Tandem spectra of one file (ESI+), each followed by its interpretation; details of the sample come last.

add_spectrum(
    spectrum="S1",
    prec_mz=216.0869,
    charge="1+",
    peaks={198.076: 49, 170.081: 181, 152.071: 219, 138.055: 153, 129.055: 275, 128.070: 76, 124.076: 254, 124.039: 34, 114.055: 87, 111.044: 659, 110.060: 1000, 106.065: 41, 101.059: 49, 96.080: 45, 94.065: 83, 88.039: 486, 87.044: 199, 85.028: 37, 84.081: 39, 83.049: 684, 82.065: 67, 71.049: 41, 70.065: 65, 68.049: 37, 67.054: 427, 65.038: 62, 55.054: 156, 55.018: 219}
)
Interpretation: C9H14NO5+; most likely C9H13NO5 as [M+H]+. No structure assigned. Elutes at 125 s.

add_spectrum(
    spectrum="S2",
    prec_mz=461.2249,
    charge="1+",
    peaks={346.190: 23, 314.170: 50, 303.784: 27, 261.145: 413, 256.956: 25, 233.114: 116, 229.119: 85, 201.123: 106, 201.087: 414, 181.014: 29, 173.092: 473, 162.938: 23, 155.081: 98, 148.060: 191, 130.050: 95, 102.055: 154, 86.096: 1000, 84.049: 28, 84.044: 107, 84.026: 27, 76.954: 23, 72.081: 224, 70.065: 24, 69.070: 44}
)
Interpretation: Main product ions: 201.087 C8H13N2O4+, 173.092 C7H13N2O3+, 86.096 C5H12N+. C19H33N4O9+; most likely C19H32N4O9 as [M+H]+. No structure assigned. Likely class: Polypeptides. Elutes at 122 s.

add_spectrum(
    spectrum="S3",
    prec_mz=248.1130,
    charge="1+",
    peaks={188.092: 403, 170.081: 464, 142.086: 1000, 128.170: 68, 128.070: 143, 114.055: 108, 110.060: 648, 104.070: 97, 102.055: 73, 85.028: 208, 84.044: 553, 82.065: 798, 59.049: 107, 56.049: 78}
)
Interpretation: C10H18NO6+; most likely C10H17NO6 as [M+H]+. No structure assigned. Likely class: Carboxylic acids and derivatives. Elutes at 121 s.

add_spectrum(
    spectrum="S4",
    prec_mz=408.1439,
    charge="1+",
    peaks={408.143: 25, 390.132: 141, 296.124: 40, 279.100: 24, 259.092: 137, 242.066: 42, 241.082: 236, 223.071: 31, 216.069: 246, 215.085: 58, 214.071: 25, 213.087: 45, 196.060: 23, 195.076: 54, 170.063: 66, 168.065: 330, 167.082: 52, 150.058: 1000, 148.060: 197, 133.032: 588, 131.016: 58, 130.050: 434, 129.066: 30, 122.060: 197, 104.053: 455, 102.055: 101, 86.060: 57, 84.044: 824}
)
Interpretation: Main product ions: 150.058 C5H12NO2S+, 84.044 C4H6NO+. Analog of gamma-Glutamylmethionine (CSCCC(NC(=O)CCC(N)C(=O)O)C(=O)O); mass difference +129.0426, +C5H7NO3. That gives C15H25N3O8S ([M+H]+). Probably a glutamyl residue added; the site is not known. The scaffold is a hypothesis. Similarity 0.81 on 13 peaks. Elutes at 119 s.

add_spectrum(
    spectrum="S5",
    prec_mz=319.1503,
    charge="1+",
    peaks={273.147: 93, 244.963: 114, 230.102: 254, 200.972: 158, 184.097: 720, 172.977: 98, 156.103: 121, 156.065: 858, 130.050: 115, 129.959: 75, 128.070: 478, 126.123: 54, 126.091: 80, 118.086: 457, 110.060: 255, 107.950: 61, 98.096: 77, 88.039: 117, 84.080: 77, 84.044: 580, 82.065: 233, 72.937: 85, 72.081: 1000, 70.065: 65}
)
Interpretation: Assigned ions: 184.097 C9H14NO3+, 156.065 C7H10NO3+, 72.081 C4H10N+. C13H23N2O7+; most likely C13H22N2O7 as [M+H]+. No structure assigned. Likely class: Carboxylic acids and derivatives. Elutes at 115 s.
Structure candidates for C13H22N2O7 [M+H]+, most likely first: CC(NC(CCC(=O)NC(C(=O)O)C(C)C)C(=O)O)C(=O)O (in silico) 0.18; none of these 0.82

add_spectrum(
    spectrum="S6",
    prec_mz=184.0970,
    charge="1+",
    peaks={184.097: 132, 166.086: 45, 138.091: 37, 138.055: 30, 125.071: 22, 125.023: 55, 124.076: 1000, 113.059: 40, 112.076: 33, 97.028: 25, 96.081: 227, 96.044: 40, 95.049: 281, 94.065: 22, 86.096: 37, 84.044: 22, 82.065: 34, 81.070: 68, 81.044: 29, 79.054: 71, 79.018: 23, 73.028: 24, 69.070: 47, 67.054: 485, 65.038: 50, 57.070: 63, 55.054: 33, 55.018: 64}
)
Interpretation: Composition C9H14NO3+; not identified further. Elutes at 116 s.

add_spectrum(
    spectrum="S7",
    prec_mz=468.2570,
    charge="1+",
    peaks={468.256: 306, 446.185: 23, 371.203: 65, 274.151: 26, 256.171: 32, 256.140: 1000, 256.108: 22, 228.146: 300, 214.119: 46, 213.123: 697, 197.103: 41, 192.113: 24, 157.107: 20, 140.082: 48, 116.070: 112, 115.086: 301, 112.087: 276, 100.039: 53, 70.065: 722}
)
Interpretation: C20H34N7O6+; most likely C20H33N7O6 as [M+H]+. No structure assigned. Likely class: Polypeptides. Elutes at 116 s.

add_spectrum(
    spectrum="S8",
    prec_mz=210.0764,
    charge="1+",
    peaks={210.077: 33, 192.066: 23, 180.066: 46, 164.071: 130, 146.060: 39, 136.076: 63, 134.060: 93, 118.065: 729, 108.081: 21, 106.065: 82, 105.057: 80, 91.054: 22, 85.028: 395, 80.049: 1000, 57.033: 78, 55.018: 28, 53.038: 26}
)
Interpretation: Composition C10H12NO4+; not identified further. Elutes at 115 s.

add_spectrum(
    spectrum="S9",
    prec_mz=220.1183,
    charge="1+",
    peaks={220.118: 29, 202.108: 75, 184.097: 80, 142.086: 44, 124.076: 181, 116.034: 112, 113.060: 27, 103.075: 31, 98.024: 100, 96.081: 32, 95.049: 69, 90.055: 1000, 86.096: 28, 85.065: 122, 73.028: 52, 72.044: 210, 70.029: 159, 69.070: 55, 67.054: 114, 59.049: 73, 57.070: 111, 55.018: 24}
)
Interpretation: Putatively pantothenic acid (C9H17NO5, [M+H]+): CC(C)(CO)C(O)C(=O)NCCC(=O)O. (Organic oxygen compounds > Organooxygen compounds). Elutes at 116 s.

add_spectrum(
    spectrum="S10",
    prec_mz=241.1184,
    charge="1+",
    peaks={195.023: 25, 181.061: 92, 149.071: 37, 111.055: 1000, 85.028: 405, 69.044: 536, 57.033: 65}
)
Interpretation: C11H17N2O4+; most likely C11H16N2O4 as [M+H]+. No structure assigned. Elutes at 113 s.

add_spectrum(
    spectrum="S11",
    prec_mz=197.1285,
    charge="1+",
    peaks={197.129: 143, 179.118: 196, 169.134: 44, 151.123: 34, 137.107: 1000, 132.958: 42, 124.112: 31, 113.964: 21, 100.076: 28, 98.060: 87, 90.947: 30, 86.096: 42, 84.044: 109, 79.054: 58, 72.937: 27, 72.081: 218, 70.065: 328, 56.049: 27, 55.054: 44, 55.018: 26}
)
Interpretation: Composition C10H17N2O2+; not identified further. Elutes at 120 s.

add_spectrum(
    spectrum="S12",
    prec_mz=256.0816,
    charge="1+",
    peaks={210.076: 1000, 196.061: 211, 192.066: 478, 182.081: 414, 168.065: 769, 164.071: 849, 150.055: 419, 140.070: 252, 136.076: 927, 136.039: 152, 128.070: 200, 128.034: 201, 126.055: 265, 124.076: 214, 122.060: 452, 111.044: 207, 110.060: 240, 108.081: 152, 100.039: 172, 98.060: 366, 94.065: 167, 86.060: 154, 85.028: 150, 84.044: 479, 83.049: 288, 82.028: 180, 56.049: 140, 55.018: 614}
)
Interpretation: Main product ions: 210.076 C10H12NO4+, 168.065 C8H10NO3+, 164.071 C9H10NO2+, 136.076 C8H10NO+, 84.044 C4H6NO+, 55.018 C3H3O+. C11H14NO6+; most likely C11H13NO6 as [M+H]+. No structure assigned. Likely class: Carboxylic acids and derivatives. Elutes at 122 s.

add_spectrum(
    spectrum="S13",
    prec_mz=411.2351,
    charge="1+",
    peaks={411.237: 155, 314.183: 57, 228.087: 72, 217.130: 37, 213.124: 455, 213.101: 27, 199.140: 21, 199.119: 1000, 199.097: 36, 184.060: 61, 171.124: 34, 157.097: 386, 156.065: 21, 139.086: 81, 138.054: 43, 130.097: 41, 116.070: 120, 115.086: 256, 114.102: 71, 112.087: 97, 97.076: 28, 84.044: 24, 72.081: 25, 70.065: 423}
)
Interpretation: Fragment formulas: 213.124 C10H17N2O3+, 199.119 C8H15N4O2+, 157.097 C7H13N2O2+, 70.065 C4H8N+. C18H31N6O5+; most likely C18H30N6O5 as [M+H]+. No structure assigned. Likely class: Polypeptides. Elutes at 124 s.
Structure candidates for C18H30N6O5 [M+H]+, most likely first: CC(=O)NC(CCCNC(=N)N)C(=O)N1CCCC1C(=O)N1CCCC1C(=O)O (in silico) 0.16; none of these 0.84

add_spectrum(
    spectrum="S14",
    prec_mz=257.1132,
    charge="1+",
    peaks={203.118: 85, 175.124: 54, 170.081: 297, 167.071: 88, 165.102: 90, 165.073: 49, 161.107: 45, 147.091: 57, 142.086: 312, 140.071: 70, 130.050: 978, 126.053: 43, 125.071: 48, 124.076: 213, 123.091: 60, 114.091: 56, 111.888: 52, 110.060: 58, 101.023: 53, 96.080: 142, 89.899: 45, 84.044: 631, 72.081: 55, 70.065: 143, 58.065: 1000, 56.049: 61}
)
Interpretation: Composition C11H17N2O5+; not identified further. Likely class: Carboxylic acids and derivatives. Elutes at 119 s.

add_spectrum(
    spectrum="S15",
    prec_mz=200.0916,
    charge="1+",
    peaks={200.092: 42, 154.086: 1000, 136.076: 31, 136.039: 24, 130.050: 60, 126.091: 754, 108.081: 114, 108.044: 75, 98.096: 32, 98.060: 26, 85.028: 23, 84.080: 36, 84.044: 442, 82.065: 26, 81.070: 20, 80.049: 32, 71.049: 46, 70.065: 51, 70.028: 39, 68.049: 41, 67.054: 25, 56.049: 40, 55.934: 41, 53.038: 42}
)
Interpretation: Composition C9H14NO4+; not identified further. Likely class: Carboxylic acids and derivatives. Elutes at 117 s.

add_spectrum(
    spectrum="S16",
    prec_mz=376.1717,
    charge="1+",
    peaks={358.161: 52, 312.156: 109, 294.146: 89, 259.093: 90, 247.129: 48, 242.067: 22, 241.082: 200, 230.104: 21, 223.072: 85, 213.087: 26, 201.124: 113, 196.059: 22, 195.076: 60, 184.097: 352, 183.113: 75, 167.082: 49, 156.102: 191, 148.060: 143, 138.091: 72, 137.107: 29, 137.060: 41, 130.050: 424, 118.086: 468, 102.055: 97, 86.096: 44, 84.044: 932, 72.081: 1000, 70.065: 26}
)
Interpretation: Fragment formulas: 84.044 C4H6NO+, 72.081 C4H10N+. C15H26N3O8+; most likely C15H25N3O8 as [M+H]+. No structure assigned. Likely class: Carboxylic acids and derivatives. Elutes at 116 s.
Structure candidates for C15H25N3O8 [M+H]+, most likely first: Glu-Glu-Val, CC(C)C(NC(=O)C(CCC(=O)O)NC(=O)C(N)CCC(=O)O)C(=O)O 0.06; CC(C)C(NC(=O)CCC(N)C(=O)NC(CCC(=O)O)C(=O)O)C(=O)O (in silico) 0.05; none of these 0.89

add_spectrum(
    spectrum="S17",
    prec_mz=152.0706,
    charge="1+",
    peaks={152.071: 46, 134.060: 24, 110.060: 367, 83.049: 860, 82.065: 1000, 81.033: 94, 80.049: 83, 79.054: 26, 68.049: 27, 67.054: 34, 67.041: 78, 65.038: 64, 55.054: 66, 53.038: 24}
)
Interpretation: Composition C8H10NO2+; not identified further. Likely class: Furans. Elutes at 118 s.

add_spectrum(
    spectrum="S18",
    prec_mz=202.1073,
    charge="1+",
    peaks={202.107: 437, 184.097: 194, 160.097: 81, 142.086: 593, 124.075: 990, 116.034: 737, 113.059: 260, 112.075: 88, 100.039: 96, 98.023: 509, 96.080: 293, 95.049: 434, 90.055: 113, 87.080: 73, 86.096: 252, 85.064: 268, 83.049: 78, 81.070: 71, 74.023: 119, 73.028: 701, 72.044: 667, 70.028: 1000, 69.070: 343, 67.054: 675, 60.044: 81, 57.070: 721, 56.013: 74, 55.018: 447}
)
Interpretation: Fragment formulas: 124.075 C7H10NO+, 70.028 C3H4NO+. Composition C9H16NO4+; not identified further. Elutes at 116 s.

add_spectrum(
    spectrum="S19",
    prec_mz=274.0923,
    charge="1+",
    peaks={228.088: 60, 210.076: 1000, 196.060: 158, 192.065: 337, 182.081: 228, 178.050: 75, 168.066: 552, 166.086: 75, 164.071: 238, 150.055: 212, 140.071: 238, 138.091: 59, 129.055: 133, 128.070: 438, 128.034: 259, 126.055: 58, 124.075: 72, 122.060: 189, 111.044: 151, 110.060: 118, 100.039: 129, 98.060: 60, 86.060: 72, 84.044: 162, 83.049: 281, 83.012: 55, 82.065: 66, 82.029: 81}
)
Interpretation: Main product ions: 210.076 C10H12NO4+, 192.065 C10H10NO3+, 168.066 C8H10NO3+, 128.070 C6H10NO2+. C11H16NO7+; most likely C11H15NO7 as [M+H]+. No structure assigned. Elutes at 125 s.

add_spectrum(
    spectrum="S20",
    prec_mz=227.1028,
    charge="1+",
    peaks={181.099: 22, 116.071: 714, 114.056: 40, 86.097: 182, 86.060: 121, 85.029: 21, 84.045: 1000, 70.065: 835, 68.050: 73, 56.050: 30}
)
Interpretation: Putatively PyroGlu-Pro (C10H14N2O4, [M+H]+): O=C1CCC(C(=O)N2CCCC2C(=O)O)N1. Class: Carboxylic acids and derivatives. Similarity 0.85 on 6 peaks. Elutes at 114 s.

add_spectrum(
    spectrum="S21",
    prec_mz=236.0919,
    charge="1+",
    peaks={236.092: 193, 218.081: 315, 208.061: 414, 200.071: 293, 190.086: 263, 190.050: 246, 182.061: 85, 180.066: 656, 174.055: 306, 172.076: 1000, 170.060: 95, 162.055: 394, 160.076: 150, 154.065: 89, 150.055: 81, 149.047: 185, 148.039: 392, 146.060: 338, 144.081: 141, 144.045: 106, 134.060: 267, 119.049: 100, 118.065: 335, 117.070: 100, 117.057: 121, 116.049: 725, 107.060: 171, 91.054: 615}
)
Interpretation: C12H14NO4+; most likely C12H13NO4 as [M+H]+. No structure assigned. Elutes at 128 s.
Structure candidates for C12H13NO4 [M+H]+, most likely first: O=C1C=C2C3C4ON5C3CCC5C2(CC4O)O1 0.08; 4-(3-oxo-4H-1,4-benzoxazin-6-yl)butanoic acid, O=C(O)CCCc1ccc2c(c1)NC(=O)CO2 0.04; none of these 0.88

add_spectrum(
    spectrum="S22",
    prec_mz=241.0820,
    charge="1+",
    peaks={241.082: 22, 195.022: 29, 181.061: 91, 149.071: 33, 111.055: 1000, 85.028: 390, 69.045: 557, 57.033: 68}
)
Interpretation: Composition C10H13N2O5+; not identified further. Elutes at 113 s.

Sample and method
Organism or sample type: Amycolatopsis japonicum
Mass spectrometer: Orbitrap ID-X
Preparation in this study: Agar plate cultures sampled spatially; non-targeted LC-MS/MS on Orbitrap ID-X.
Study design: Spatial metabolomics of Amycolatopsis japonicum on agar plates interacting with different soil bacterial strains. The design compares a strain with a deletion of the EDDS biosynthesis gene with a strain of Sp44 as interaction partners, sampled at several positions on the plate.
Genotype: EDDS gene deletion mutant
Setting: agar plate
Title: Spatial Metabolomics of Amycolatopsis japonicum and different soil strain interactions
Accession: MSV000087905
